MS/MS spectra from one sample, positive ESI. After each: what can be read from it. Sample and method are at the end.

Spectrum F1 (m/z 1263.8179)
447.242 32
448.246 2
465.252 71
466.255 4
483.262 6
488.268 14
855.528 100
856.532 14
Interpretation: Unknown. Eluted at 342 s.

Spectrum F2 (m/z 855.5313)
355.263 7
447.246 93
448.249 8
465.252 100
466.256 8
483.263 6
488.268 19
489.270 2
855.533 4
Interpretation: No annotation. Eluted at 344 s.

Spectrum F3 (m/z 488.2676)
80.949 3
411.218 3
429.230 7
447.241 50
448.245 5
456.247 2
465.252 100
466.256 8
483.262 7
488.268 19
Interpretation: No annotation. Eluted at 344 s.

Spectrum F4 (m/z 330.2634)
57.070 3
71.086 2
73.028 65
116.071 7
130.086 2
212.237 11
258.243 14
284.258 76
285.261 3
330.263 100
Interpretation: The ion is C18H36NO4+. Estimated probability 0.96. Eluted at 345 s.
Peak assignments: 73.028 C3H5O2+; 116.071 C5H10NO2+; 212.237 C14H30N+; 258.243 C15H32NO2+; 284.258 C17H34NO2+; 330.263 C18H36NO4+ (precursor)

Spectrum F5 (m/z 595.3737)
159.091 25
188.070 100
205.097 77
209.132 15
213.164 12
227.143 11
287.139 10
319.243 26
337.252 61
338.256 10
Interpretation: [M+H]+, C35H50N2O6, CC(CCC(=O)NC(Cc1c[nH]c2ccccc12)C(=O)O)C1CCC2C3C(O)CC4CC(O)CCC4(C)C3CC(O)C12C, Trp-CA [level 2]. Eluted at 347 s.
Peak assignments: 159.091 C10H11N2+ tryptophan immonium; 188.070 C11H10NO2+ from *C(Cc1c[nH]c2ccccc12)C(=O)O; 205.097 C11H13N2O2+ from *NC(Cc1c[nH]c2ccccc12)C(=O)O; 209.132 C16H17+; 213.164 C16H21+; 227.143 C16H19O+; 287.139 C16H19N2O3+ from *C(C)CCC(=O)NC(Cc1c[nH]c2ccccc12)C(=O)O; 319.243 C24H31+; 337.252 C24H33O+

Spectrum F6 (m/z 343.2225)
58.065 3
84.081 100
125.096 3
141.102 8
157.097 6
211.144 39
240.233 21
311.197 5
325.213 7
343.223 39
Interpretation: C17H31N2O5+; most likely C17H30N2O5 as [M+H]+. No structure assigned. Estimated probability 0.82. Eluted at 349 s.
Peak assignments: 84.081 C5H10N+; 141.102 C7H13N2O+; 157.097 C7H13N2O2+; 211.144 C11H19N2O2+; 240.233 C15H30NO+; 311.197 C16H27N2O4+; 325.213 C17H29N2O4+; 343.223 C17H31N2O5+ (precursor)

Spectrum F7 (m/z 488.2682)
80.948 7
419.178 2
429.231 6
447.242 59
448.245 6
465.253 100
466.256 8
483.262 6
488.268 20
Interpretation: Unassigned. Eluted at 350 s.

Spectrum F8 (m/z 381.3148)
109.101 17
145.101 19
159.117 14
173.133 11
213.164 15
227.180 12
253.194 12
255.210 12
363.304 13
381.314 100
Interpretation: The ion is C27H41O+. Likely class: Steroids and steroid derivatives. Estimated probability 1.00. Eluted at 350 s.
Peak assignments: 109.101 C8H13+; 145.101 C11H13+; 159.117 C12H15+; 173.133 C13H17+; 213.164 C16H21+; 227.180 C17H23+; 253.194 C19H25+; 363.304 C27H39+; 381.314 C27H41O+ (precursor)

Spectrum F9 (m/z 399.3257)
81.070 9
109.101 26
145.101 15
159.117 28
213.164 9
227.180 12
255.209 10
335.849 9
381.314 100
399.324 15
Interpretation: The ion is C27H43O2+. Likely class: Steroids and steroid derivatives. Estimated probability 0.99. Eluted at 351 s.
Peak assignments: 81.070 C6H9+; 109.101 C8H13+; 145.101 C11H13+; 159.117 C12H15+; 213.164 C16H21+; 227.180 C17H23+; 381.314 C27H41O+; 399.324 C27H43O2+ (precursor)

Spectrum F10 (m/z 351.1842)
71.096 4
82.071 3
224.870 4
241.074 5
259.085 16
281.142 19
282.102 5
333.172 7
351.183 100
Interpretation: Unknown. Eluted at 355 s.

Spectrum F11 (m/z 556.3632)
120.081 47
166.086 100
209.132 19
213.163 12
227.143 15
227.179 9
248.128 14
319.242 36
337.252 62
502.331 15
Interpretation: Level 2: Phe-CA | C33H49NO6 | [M+H]+ | CC(CCC(=O)NC(Cc1ccccc1)C(=O)O)C1CCC2C3C(O)CC4CC(O)CCC4(C)C3CC(O)C12C. Eluted at 356 s.
Peak assignments: 120.081 C8H10N+ phenylalanine immonium; 166.086 C9H12NO2+ from *NC(Cc1ccccc1)C(=O)O; 209.132 C16H17+; 213.163 C16H21+; 227.143 C16H19O+; 227.179 C17H23+; 248.128 C14H18NO3+ from *C(C)CCC(=O)NC(Cc1ccccc1)C(=O)O; 319.242 C24H31+; 337.252 C24H33O+; 502.331 C33H44NO3+

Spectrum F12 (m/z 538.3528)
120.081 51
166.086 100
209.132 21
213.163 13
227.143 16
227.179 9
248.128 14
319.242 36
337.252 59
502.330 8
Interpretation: The ion is C33H48NO5+. Estimated probability 1.00. Eluted at 356 s.
Peak assignments: 120.081 C8H10N+; 166.086 C9H12NO2+; 209.132 C16H17+; 213.163 C16H21+; 227.143 C16H19O+; 227.179 C17H23+; 248.128 C14H18NO3+; 319.242 C24H31+; 337.252 C24H33O+; 502.330 C33H44NO3+
Candidates, with the chance of each: Phe-CA, CC(CCC(=O)NC(Cc1ccccc1)C(=O)O)C1CCC2C3C(O)CC4CC(O)CCC4(C)C3CC(O)C12C as [M+H-H2O]+, p=30%; 7-oxophenylalaninolithocholic acid, CC(CCC(=O)NC(Cc1ccccc1)C(=O)O)C1CCC2C3C(=O)CC4CC(O)CCC4(C)C3CCC12C as [M+H]+, p=7%; CC(CCC(=O)NC(Cc1ccccc1)C(=O)O)C1CCC2=C3CCC4CC(O)CCC4(C)C3CC(O)C21C as [M+H]+ (in silico), p=4%; none of these, p=59%

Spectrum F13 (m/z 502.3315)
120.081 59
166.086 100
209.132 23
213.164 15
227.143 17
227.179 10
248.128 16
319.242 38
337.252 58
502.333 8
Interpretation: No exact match. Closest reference: Phe-DCA, CC(CCC(=O)NC(Cc1ccccc1)C(=O)O)C1CCC2C3CCC4CC(O)CCC4(C)C3CC(O)C12C ([M+H-2H2O]+ 504.3472), shifted by -2.0157 (-H2). (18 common, 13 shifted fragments) That gives C33H44NO3+. Treat the relationship as a lead only. May be an in-source fragment of F11. Eluted at 356 s.
Peak assignments: 120.081 C8H10N+; 166.086 C9H12NO2+; 209.132 C16H17+; 213.164 C16H21+; 227.143 C16H19O+; 227.179 C17H23+; 248.128 C14H18NO3+; 319.242 C24H31+; 337.252 C24H33O+; 502.333 C33H44NO3+ (precursor)

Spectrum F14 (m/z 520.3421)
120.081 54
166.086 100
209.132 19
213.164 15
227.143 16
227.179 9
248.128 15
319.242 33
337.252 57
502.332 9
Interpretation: Phe-CA, C33H49NO6, [M+H-2H2O]+, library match (level 2). SMILES CC(CCC(=O)NC(Cc1ccccc1)C(=O)O)C1CCC2C3C(O)CC4CC(O)CCC4(C)C3CC(O)C12C The spectrum does not separate it from Phe-gMCA (CC(CCC(=O)NC(Cc1ccccc1)C(=O)O)C1CCC2C3C(O)C(O)C4CC(O)CCC4(C)C3CCC12C). Eluted at 357 s.
Peak assignments: 120.081 C8H10N+; 166.086 C9H12NO2+; 209.132 C16H17+; 213.164 C16H21+; 227.143 C16H19O+; 227.179 C17H23+; 248.128 C14H18NO3+; 319.242 C24H31+; 337.252 C24H33O+; 502.332 C33H44NO3+

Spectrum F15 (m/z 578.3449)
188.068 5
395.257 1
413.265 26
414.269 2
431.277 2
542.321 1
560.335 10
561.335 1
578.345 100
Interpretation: Phe-CA, C33H49NO6, [M+Na]+, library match (level 2). SMILES C(=O)(O)C(Cc1ccccc1)NC(=O)CCC(C)C1CCC2C3C(O)CC4CC(O)CCC4(C)C3CC(O)C12C. Eluted at 357 s.
Peak assignments: 188.068 C9H11NNaO2+; 395.257 C26H35O3+; 413.265 C24H38NaO4+; 431.277 C24H40NaO5+; 560.335 C33H47NNaO5+; 578.345 C33H49NNaO6+ (precursor)

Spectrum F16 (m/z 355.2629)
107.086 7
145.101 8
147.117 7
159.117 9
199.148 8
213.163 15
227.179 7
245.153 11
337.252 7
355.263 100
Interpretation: The ion is C24H35O2+. May be an in-source fragment. Estimated probability 1.00. Eluted at 358 s.
Peak assignments: 107.086 C8H11+; 145.101 C11H13+; 147.117 C11H15+; 159.117 C12H15+; 199.148 C15H19+; 213.163 C16H21+; 227.179 C17H23+; 245.153 C16H21O2+; 337.252 C24H33O+; 355.263 C24H35O2+ (precursor)

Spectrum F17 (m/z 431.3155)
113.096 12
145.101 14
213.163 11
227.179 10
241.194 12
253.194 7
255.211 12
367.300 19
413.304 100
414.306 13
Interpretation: The ion is C27H43O4+. Likely class: Steroids and steroid derivatives. Estimated probability 1.00. Eluted at 360 s.
Peak assignments: 113.096 C7H13O+; 145.101 C11H13+; 213.163 C16H21+; 227.179 C17H23+; 241.194 C18H25+; 253.194 C19H25+; 255.211 C19H27+; 367.300 C26H39O+; 413.304 C27H41O3+

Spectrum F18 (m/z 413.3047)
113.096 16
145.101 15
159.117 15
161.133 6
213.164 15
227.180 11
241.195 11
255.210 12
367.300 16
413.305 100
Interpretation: The ion is C27H41O3+. Likely class: Steroids and steroid derivatives. Estimated probability 1.00. Eluted at 361 s.
Peak assignments: 113.096 C7H13O+; 145.101 C11H13+; 159.117 C12H15+; 161.133 C12H17+; 213.164 C16H21+; 227.180 C17H23+; 241.195 C18H25+; 255.210 C19H27+; 367.300 C26H39O+; 413.305 C27H41O3+ (precursor)

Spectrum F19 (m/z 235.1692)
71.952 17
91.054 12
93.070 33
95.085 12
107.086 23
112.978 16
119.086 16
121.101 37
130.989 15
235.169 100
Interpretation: The ion is C15H23O2+. Estimated probability 1.00. Eluted at 363 s.
Peak assignments: 91.054 C7H7+; 93.070 C7H9+; 95.085 C7H11+; 107.086 C8H11+; 119.086 C9H11+; 121.101 C9H13+; 235.169 C15H23O2+ (precursor)

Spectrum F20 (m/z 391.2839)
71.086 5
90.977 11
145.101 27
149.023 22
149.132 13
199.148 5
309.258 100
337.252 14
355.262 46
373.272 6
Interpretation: [M+H]+ of C24H38O4. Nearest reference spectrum 12-Ketolithocholic acid, CC(CCC(=O)O)C1CCC2C3CCC4CC(O)CCC4(C)C3CC(=O)C12C; the fit is partial, so an isomer is as likely. Eluted at 369 s.
Peak assignments: 145.101 C11H13+; 149.023 C8H5O3+; 149.132 C11H17+; 199.148 C15H19+; 309.258 C23H33+; 337.252 C24H33O+; 355.262 C24H35O2+

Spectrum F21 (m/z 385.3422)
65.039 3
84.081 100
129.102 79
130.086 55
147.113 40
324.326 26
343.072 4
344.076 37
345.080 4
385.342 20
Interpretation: [M+H]+ of C22H44N2O3. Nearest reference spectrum Lys-C16:0, CCCCCCCCCCCCCCCC(=O)NC(CCCCN)C(=O)O; the fit is partial, so an isomer is as likely. The spectrum does not separate it from CCCCCCCCCCCCCCCC(=O)NCCCCC(N)C(=O)O. Eluted at 371 s.
Peak assignments: 84.081 C5H10N+; 129.102 C6H13N2O+; 130.086 C6H12NO2+; 147.113 C6H15N2O2+; 385.342 C22H45N2O3+ (precursor)

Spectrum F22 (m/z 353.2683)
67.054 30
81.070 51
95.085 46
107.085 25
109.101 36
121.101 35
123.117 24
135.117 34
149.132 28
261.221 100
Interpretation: [M+H]+ of MG 18:3, C21H36O4. Estimated probability 0.93. Eluted at 373 s.
Peak assignments: 67.054 C5H7+; 81.070 C6H9+; 95.085 C7H11+; 107.085 C8H11+; 109.101 C8H13+; 121.101 C9H13+; 123.117 C9H15+; 135.117 C10H15+; 149.132 C11H17+; 261.221 C18H29O+

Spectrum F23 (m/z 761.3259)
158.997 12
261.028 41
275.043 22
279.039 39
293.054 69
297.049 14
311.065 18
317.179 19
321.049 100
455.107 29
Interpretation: Unknown. Eluted at 373 s.

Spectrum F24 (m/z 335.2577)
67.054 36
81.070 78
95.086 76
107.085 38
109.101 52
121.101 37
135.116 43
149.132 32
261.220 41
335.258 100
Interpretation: The ion is C21H35O3+. Estimated probability 1.00. Eluted at 373 s.
Peak assignments: 67.054 C5H7+; 81.070 C6H9+; 95.086 C7H11+; 107.085 C8H11+; 109.101 C8H13+; 121.101 C9H13+; 135.116 C10H15+; 149.132 C11H17+; 261.220 C18H29O+; 335.258 C21H35O3+ (precursor)

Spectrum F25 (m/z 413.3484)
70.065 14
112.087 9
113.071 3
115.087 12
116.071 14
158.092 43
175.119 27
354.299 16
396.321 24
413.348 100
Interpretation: [M+H]+ of C16:0 N-Acyl Arginine (C22H44N4O3); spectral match. N(C(=O)CCCCCCCCCCCCCCC)C(CCCN=C(N)N)C(=O)O Chain isomers are possible. Eluted at 375 s.
Peak assignments: 70.065 C4H8N+; 112.087 C5H10N3+; 113.071 C5H9N2O+; 115.087 C5H11N2O+; 116.071 C5H10NO2+; 158.092 C6H12N3O2+; 175.119 C6H15N4O2+; 354.299 C21H40NO3+; 396.321 C22H42N3O3+; 413.348 C22H45N4O3+ (precursor)

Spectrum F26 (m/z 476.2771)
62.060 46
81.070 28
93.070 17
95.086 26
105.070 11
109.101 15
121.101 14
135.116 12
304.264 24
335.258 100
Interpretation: Lipid: LPE 18:3 (C23H42NO7P, [M+H]+). Eluted at 376 s.
Peak assignments: 62.060 C2H8NO+; 81.070 C6H9+; 93.070 C7H9+; 95.086 C7H11+; 105.070 C8H9+; 109.101 C8H13+; 121.101 C9H13+; 135.116 C10H15+; 304.264 C20H34NO+; 335.258 C21H35O3+

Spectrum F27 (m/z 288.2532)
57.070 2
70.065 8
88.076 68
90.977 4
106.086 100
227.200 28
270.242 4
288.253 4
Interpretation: [M+H]+, C16H33NO3, C(CCCCCC)CCCCC(=O)N(CCO)CCO, Lauryl diethanolamide [level 2] Branching and double-bond position are not determined by this spectrum. Eluted at 377 s.
Peak assignments: 70.065 C4H8N+; 88.076 C4H10NO+; 106.086 C4H12NO2+; 227.200 C14H27O2+; 270.242 C16H32NO2+; 288.253 C16H34NO3+ (precursor)

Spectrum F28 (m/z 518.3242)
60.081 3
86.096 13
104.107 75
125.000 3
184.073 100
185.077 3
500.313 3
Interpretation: LPC 18:3, C26H48NO7P, [M+H]+; lysophosphatidylcholine by its class-specific fragments. Eluted at 378 s.
Peak assignments: 86.096 C5H12N+; 104.107 C5H14NO+; 184.073 C5H15NO4P+

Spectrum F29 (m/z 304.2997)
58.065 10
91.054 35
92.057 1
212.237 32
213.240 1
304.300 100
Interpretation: [M]+ of C21H38N: Benzododecinium, CCCCCCCCCCCC[N+](C)(C)Cc1ccccc1, or an isomer much like it. Likely class: Benzene and substituted derivatives. Estimated probability 0.95. Eluted at 380 s.
Peak assignments: 58.065 C3H8N+; 91.054 C7H7+; 212.237 C14H30N+; 304.300 C21H38N+ (precursor)
Candidates for C21H38N [M]+, with the chance of each: Benzododecinium, CCCCCCCCCCCC[N+](C)(C)Cc1ccccc1, p=48%; none of these, p=52%

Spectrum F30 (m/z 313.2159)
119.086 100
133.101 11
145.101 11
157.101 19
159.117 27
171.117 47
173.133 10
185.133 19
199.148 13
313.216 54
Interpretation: The ion is C21H29O2+. Estimated probability 0.95. Eluted at 383 s.
Peak assignments: 119.086 C9H11+; 133.101 C10H13+; 145.101 C11H13+; 157.101 C12H13+; 159.117 C12H15+; 171.117 C13H15+; 173.133 C13H17+; 185.133 C14H17+; 199.148 C15H19+; 313.216 C21H29O2+ (precursor)

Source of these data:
Organism listed for the study: Mammalia
MS platform: Q Exactive
Method: LC-MS/MS, Q Exactive, DDA
Extract: 50% methanol
Material: in vitro digested food
Dataset: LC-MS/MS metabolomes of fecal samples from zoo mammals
